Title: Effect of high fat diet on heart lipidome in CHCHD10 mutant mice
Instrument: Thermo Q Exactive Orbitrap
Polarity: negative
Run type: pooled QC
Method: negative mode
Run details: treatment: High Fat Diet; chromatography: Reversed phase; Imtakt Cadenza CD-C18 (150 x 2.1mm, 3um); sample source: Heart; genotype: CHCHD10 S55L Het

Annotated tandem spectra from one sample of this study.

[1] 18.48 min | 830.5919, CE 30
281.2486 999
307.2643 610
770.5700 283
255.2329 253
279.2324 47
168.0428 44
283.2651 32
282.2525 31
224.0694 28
Lipid: PC 18:1_18:1 (C44H84NO8P, [M+HCOO]-).
Peaks: 168.0428 = C4H11NO4P- | 255.2329 = C16H31O2- | 279.2324 = C18H31O2- | 281.2486 = C18H33O2- | 307.2643 = C20H35O2- | 770.5700 = C43H81NO8P- (loss of C2H4O2)

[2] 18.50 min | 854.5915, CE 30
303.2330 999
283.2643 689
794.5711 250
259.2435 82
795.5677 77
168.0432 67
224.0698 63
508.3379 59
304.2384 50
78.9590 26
[M+HCOO]- of PC 18:0_20:4, C46H84NO8P (rule-based lipid annotation). Double-bond positions are not determined.
Peaks: 168.0432 = C4H11NO4P- | 224.0698 = C7H15NO5P- | 259.2435 = C19H31- | 283.2643 = C18H35O2- | 303.2330 = C20H31O2- | 794.5711 = C45H81NO8P- (loss of C2H4O2)

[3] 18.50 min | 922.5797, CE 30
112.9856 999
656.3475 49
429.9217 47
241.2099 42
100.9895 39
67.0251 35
The ion is C48H86NNaO12P-. Another ion of the same compound would help confirm this. Estimated probability 0.98.
Peaks: 112.9856 = C2H2NaO4-

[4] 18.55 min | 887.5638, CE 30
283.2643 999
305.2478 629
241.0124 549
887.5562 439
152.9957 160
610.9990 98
PI 18:0_20:3, C47H85O13P, [M-H]-; phosphatidylinositol by its class-specific fragments.
Peaks: 152.9957 = C3H6O5P- | 241.0124 = C6H10O8P- | 283.2643 = C18H35O2- | 305.2478 = C20H33O2- | 887.5562 = C47H84O13P- (precursor)

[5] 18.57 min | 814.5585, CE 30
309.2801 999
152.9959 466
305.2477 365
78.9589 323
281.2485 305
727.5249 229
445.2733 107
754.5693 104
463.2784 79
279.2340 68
PS 18:1_20:1, C44H82NO10P, [M-H]-; phosphatidylserine by its class-specific fragments.
Peaks: 78.9589 = O3P- | 152.9959 = C3H6O5P- | 281.2485 = C18H33O2- | 305.2477 = C20H33O2- | 309.2801 = C20H37O2- | 445.2733 = C23H42O6P-

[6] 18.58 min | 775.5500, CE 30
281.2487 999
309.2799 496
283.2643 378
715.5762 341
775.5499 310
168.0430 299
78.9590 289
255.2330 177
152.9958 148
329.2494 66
Level 3: PG 36:1 | C42H81O10P | [M-H]-.
Peaks: 78.9590 = O3P- | 152.9958 = C3H6O5P- | 168.0430 = C8H8O4-• | 255.2330 = C16H31O2- | 281.2487 = C18H33O2- | 283.2643 = C18H35O2- | 309.2799 = C20H37O2- | 329.2494 = C22H33O2- | 775.5499 = C42H80O10P- (precursor)

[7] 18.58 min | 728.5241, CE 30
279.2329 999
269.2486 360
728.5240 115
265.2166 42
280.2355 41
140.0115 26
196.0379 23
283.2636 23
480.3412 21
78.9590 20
phosphatidylethanolamine; PE 17:0_18:2; C40H76NO8P; [M-H]-.
Peaks: 265.2166 = C17H29O2- | 269.2486 = C17H33O2- | 279.2329 = C18H31O2- | 728.5240 = C40H75NO8P- (precursor)

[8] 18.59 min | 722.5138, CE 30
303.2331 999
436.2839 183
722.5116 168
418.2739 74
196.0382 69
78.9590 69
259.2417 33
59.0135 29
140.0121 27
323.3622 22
Ion C41H73NO7P-, likely [M-H]- of C41H74NO7P; structure open. Likely class: Glycerophospholipids. Estimated probability 1.00.
Peaks: 78.9590 = O3P- | 196.0382 = C5H11NO5P- | 303.2331 = C20H31O2- | 418.2739 = C21H41NO5P- | 436.2839 = C21H43NO6P- | 722.5116 = C41H73NO7P- (precursor)
